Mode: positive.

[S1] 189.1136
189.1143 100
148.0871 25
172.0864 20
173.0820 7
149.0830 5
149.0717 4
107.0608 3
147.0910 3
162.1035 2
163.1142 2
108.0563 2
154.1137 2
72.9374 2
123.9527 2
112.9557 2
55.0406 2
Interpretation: Ion formula C10H13N4+; adduct and structure open. Estimated probability 1.00. Retention 534 s.
Peak assignments: m/z 107.0608 C6H7N2+ (loss of C4H6N2); m/z 108.0563 C5H6N3+ (loss of C5H7N); m/z 147.0910 C9H11N2+ (loss of CH2N2); m/z 148.0871 C8H10N3+ (loss of C2H3N); m/z 149.0830 C7H9N4+ (loss of C3H4); m/z 162.1035 C9H12N3+ (loss of HCN); m/z 172.0864 C10H10N3+ (loss of NH3); m/z 173.0820 C9H9N4+ (loss of CH4); m/z 189.1143 precursor

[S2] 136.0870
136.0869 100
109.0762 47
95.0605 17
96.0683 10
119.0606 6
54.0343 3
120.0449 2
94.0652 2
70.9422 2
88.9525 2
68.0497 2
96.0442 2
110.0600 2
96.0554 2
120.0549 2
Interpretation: Ion formula C7H10N3+; adduct and structure open. Estimated probability 1.00. Retention 538 s.
Peak assignments: m/z 54.0343 C3H4N+ (loss of C4H6N2); m/z 94.0652 C6H8N+ (loss of CH2N2); m/z 95.0605 C5H7N2+ (loss of C2H3N); m/z 109.0762 C6H9N2+ (loss of HCN); m/z 119.0606 C7H7N2+ (loss of NH3); m/z 136.0869 precursor

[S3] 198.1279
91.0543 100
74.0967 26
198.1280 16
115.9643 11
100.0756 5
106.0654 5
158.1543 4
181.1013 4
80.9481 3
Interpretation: Ion formula C14H16N+; adduct and structure open. Likely class: Benzene and substituted derivatives. Estimated probability 1.00. Retention 543 s.
Peak assignments: m/z 91.0543 C7H7+; m/z 106.0654 C7H8N+ (loss of C7H8); m/z 181.1013 C14H13+ (loss of NH3); m/z 198.1280 precursor

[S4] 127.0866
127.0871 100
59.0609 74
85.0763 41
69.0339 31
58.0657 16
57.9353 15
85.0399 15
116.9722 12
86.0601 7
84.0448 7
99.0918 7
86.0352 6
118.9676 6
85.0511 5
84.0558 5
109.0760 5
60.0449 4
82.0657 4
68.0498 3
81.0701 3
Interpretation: C6H11N2O+; most likely C6H10N2O as [M+H]+. No structure assigned. Estimated probability 0.91. Retention 548 s.
Peak assignments: m/z 58.0657 C3H8N+ (loss of C3H3NO); m/z 59.0609 C2H7N2+ (loss of C4H4O); m/z 60.0449 C2H6NO+ (loss of C4H5N); m/z 68.0498 C4H6N+ (loss of C2H5NO); m/z 69.0339 C4H5O+ (loss of C2H6N2); m/z 82.0657 C5H8N+ (loss of CH3NO); m/z 84.0448 C4H6NO+ (loss of C2H5N); m/z 85.0399 C3H5N2O+ (loss of C3H6); m/z 85.0763 C4H9N2+ (loss of C2H2O); m/z 86.0601 C4H8NO+ (loss of C2H3N); m/z 99.0918 C5H11N2+ (loss of CO); m/z 109.0760 C6H9N2+ (loss of H2O); m/z 127.0871 precursor
Chance of each structure for C6H10N2O [M+H]+: 2,4-dimethyl-4,5-dihydro-1H-pyrimidin-6-one, CC1=NC(C)CC(=O)N1, p=45%; 2-methyl-1,4,5,6-tetrahydro-1,3-diazepin-7-one, CC1=NCCCC(=O)N1, p=6%; none of these, p=49%

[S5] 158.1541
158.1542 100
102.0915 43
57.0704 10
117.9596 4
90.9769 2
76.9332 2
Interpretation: Ion formula C9H20NO+; adduct and structure open. Possibly formed in the source. Estimated probability 1.00. Retention 550 s.
Peak assignments: m/z 57.0704 C4H9+; m/z 102.0915 C5H12NO+ (loss of C4H8); m/z 158.1542 precursor

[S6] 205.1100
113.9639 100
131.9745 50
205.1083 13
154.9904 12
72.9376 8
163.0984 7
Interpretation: Unassigned. Retention 551 s.

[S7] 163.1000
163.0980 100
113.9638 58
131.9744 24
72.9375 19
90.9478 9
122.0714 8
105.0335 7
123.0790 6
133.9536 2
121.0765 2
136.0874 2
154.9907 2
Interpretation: Unassigned. Retention 554 s.

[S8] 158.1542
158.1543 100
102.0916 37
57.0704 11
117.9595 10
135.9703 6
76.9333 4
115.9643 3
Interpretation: Ion formula C9H20NO+; adduct and structure open. Possibly formed in the source. Estimated probability 0.97. Retention 580 s.
Peak assignments: m/z 57.0704 C4H9+; m/z 102.0916 C5H12NO+ (loss of C4H8); m/z 158.1543 precursor

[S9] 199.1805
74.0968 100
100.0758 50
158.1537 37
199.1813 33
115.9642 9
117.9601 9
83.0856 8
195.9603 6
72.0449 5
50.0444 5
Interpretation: Ion formula C11H23N2O+; adduct and structure open. Estimated probability 0.99. Retention 584 s.
Peak assignments: m/z 72.0449 C3H6NO+; m/z 74.0968 C4H12N+; m/z 83.0856 C6H11+; m/z 100.0758 C5H10NO+ (loss of C6H13N); m/z 158.1537 C9H20NO+ (loss of C2H3N); m/z 199.1813 precursor

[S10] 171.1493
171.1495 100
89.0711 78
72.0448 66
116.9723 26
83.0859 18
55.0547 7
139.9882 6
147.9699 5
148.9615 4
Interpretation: C9H19N2O+; most likely C9H18N2O as [M+H]+. No structure assigned. Estimated probability 0.97. Retention 593 s.
Peak assignments: m/z 55.0547 C4H7+; m/z 72.0448 C3H6NO+ (loss of C6H13N); m/z 83.0859 C6H11+ (loss of C3H8N2O); m/z 89.0711 C3H9N2O+ (loss of C6H10); m/z 171.1495 precursor
Chance of each structure for C9H18N2O [M+H]+: 3-Cyclohexyl-1,1-dimethylurea, CN(C)C(=O)NC1CCCCC1, p=29%; none of these, p=71%

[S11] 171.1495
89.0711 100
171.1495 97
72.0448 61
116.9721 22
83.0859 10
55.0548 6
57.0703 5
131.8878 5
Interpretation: C9H19N2O+; most likely C9H18N2O as [M+H]+. No structure assigned. Estimated probability 0.93. Retention 623 s.
Peak assignments: m/z 55.0548 C4H7+; m/z 57.0703 C4H9+; m/z 72.0448 C3H6NO+ (loss of C6H13N); m/z 83.0859 C6H11+ (loss of C3H8N2O); m/z 89.0711 C3H9N2O+ (loss of C6H10); m/z 171.1495 precursor
Chance of each structure for C9H18N2O [M+H]+: 3-Cyclohexyl-1,1-dimethylurea, CN(C)C(=O)NC1CCCCC1, p=44%; none of these, p=56%

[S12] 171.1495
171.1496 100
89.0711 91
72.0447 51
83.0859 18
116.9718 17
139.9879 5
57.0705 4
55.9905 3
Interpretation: C9H19N2O+; most likely C9H18N2O as [M+H]+. No structure assigned. Estimated probability 0.96. Retention 701 s.
Peak assignments: m/z 57.0705 C4H9+; m/z 72.0447 C3H6NO+ (loss of C6H13N); m/z 83.0859 C6H11+ (loss of C3H8N2O); m/z 89.0711 C3H9N2O+ (loss of C6H10); m/z 171.1496 precursor
Chance of each structure for C9H18N2O [M+H]+: 3-Cyclohexyl-1,1-dimethylurea, CN(C)C(=O)NC1CCCCC1, p=29%; none of these, p=71%

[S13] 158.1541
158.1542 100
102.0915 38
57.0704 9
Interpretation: C9H20NO+; most likely C9H19NO as [M+H]+. No structure assigned. Estimated probability 0.98. Retention 702 s.
Peak assignments: m/z 57.0704 C4H9+; m/z 102.0915 C5H12NO+ (loss of C4H8); m/z 158.1542 precursor

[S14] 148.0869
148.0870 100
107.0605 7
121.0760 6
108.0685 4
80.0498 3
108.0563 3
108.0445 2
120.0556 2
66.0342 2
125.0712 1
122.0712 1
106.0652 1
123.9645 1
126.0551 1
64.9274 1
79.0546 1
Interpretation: Ion formula C8H10N3+; adduct and structure open. Estimated probability 1.00. Retention 703 s.
Peak assignments: m/z 66.0342 C4H4N+ (loss of C4H6N2); m/z 79.0546 C6H7+ (loss of C2H3N3); m/z 80.0498 C5H6N+ (loss of C3H4N2); m/z 106.0652 C7H8N+ (loss of CH2N2); m/z 107.0605 C6H7N2+ (loss of C2H3N); m/z 108.0563 C5H6N3+ (loss of C3H4); m/z 108.0685 C6H8N2+•; m/z 120.0556 C6H6N3+ (loss of C2H4); m/z 121.0760 C7H9N2+ (loss of HCN); m/z 122.0712 C6H8N3+ (loss of C2H2); m/z 148.0870 precursor

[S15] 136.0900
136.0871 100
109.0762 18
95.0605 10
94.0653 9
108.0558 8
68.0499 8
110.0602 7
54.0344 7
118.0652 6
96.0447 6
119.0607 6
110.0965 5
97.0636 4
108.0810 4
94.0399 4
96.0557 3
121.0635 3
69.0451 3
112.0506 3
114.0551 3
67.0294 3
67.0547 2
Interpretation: Ion formula C7H10N3+; adduct and structure open. Estimated probability 0.91. Retention 704 s.
Peak assignments: m/z 54.0344 C3H4N+ (loss of C4H6N2); m/z 67.0294 C3H3N2+ (loss of C4H7N); m/z 67.0547 C5H7+ (loss of C2H3N3); m/z 68.0499 C4H6N+ (loss of C3H4N2); m/z 69.0451 C3H5N2+ (loss of C4H5N); m/z 94.0399 C4H4N3+ (loss of C3H6); m/z 94.0653 C6H8N+ (loss of CH2N2); m/z 95.0605 C5H7N2+ (loss of C2H3N); m/z 96.0557 C4H6N3+ (loss of C3H4); m/z 108.0558 C5H6N3+ (loss of C2H4); m/z 109.0762 C6H9N2+ (loss of HCN); m/z 119.0607 C7H7N2+ (loss of NH3); m/z 121.0635 C6H7N3+•; m/z 136.0871 precursor

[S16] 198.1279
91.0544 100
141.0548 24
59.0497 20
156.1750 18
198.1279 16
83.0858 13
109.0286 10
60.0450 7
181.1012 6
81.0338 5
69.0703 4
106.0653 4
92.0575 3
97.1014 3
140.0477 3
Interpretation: Ion formula C14H16N+; adduct and structure open. Likely class: Benzene and substituted derivatives. Estimated probability 1.00. Retention 709 s.
Peak assignments: m/z 69.0703 C5H9+; m/z 83.0858 C6H11+; m/z 91.0544 C7H7+; m/z 106.0653 C7H8N+ (loss of C7H8); m/z 181.1012 C14H13+ (loss of NH3); m/z 198.1279 precursor

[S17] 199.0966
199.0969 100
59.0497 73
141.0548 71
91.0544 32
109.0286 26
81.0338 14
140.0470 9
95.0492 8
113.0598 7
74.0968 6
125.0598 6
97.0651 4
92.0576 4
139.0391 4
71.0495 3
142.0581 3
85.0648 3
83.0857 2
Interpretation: Ion formula C10H15O4+; adduct and structure open. Estimated probability 0.99. Retention 710 s.
Peak assignments: m/z 59.0497 C3H7O+; m/z 71.0495 C4H7O+; m/z 81.0338 C5H5O+; m/z 91.0544 C7H7+; m/z 95.0492 C6H7O+; m/z 97.0651 C6H9O+; m/z 109.0286 C6H5O2+ (loss of C4H10O2); m/z 113.0598 C6H9O2+ (loss of C4H6O2); m/z 125.0598 C7H9O2+ (loss of C3H6O2); m/z 139.0391 C7H7O3+ (loss of C3H8O); m/z 140.0470 C7H8O3+•; m/z 141.0548 C7H9O3+ (loss of C3H6O); m/z 199.0969 precursor

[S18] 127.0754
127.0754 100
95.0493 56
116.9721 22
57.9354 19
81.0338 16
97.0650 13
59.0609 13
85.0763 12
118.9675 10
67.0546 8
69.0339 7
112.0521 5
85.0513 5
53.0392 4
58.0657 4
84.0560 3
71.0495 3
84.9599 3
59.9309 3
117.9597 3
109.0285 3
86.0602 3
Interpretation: Ion formula C7H11O2+; adduct and structure open. Possibly formed in the source. Estimated probability 1.00. Retention 712 s.
Peak assignments: m/z 53.0392 C4H5+ (loss of C3H6O2); m/z 67.0546 C5H7+ (loss of C2H4O2); m/z 69.0339 C4H5O+ (loss of C3H6O); m/z 71.0495 C4H7O+ (loss of C3H4O); m/z 81.0338 C5H5O+ (loss of C2H6O); m/z 95.0493 C6H7O+ (loss of CH4O); m/z 97.0650 C6H9O+ (loss of CH2O); m/z 127.0754 precursor

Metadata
Organism or sample type: Homo sapiens
Acquired on: Q Exactive
Preparation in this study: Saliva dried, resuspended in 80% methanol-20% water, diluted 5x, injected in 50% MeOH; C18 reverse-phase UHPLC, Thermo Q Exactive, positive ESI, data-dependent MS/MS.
Material: saliva
Time: 12:00 h
Extract: 80% methanol
Dataset: SEED - Saliva Dataset
